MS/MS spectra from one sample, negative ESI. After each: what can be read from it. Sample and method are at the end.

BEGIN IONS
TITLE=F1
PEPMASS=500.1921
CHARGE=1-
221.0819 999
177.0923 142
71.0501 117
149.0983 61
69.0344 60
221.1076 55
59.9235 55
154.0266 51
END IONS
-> C25H28F2N5O2S- fits the precursor and fragments; [M-H]- of C25H29F2N5O2S. Structure not assigned. Elutes at 0.8 min. Energy setting: 30.

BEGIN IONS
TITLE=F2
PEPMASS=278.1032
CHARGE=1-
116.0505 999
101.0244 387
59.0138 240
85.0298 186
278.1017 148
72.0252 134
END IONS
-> Main product ions: 116.0505 C8H6N-, 101.0244 C4H5O3-, 85.0298 C4H5O2-, 59.0138 C2H3O2-. Best ion formula, uncertain: C14H16NO5-. Confidence 0.81. Elutes at 0.8 min. Energy setting: 30.

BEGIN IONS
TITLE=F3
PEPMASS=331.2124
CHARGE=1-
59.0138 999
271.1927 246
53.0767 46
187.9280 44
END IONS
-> Composition C17H31O6-; not identified further. Confidence 0.99. Elutes at 0.8 min. Energy setting: 30.

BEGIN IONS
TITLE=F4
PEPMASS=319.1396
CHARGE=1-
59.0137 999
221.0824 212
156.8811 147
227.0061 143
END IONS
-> Composition C14H23O8-; not identified further. Confidence 0.90. Elutes at 0.8 min. Energy setting: 30.

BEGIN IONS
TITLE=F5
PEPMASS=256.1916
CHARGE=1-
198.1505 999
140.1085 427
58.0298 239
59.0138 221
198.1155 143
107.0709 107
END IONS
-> Fragment formulas: 198.1505 C11H20NO2-, 140.1085 C8H14NO-. Composition C14H26NO3-; not identified further. Confidence 0.91. Elutes at 0.8 min. Energy setting: 30.

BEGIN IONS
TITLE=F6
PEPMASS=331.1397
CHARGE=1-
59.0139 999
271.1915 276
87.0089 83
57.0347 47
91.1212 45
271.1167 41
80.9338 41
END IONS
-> Composition C15H23O8-; not identified further. Confidence 0.99. Elutes at 0.8 min. Energy setting: 30.

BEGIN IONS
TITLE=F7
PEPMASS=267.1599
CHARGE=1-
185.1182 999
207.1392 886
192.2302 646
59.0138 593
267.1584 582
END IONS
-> Peaks explained: 207.1392 C13H19O2-, 185.1182 C10H17O3-, 59.0138 C2H3O2-. Composition C15H23O4-; not identified further. Confidence 0.98. Elutes at 0.9 min. Energy setting: 30.

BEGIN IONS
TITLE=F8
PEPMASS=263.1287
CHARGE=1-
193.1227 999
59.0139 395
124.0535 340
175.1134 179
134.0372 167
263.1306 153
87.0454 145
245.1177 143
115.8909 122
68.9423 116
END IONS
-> Peaks explained: 193.1227 C12H17O2-, 175.1134 C12H15O-, 59.0139 C2H3O2-. Composition C15H19O4-; not identified further. Confidence 0.99. Elutes at 0.9 min. Energy setting: 30.

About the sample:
Species: Caenorhabditis elegans
Mass spectrometer: Thermo Orbitrap ID-X Tribrid
Preparation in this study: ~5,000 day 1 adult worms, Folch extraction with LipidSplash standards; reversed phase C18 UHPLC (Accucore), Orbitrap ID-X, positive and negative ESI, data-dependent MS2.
Sample: time: day 1 adult; method: negative mode lipidomics, C18; genotype: osm-8(dr170) ptr-23(dr180) double mutant; material: whole worms (day 1 adults); medium: NGM plates with OP50, 51 mM NaCl
Study: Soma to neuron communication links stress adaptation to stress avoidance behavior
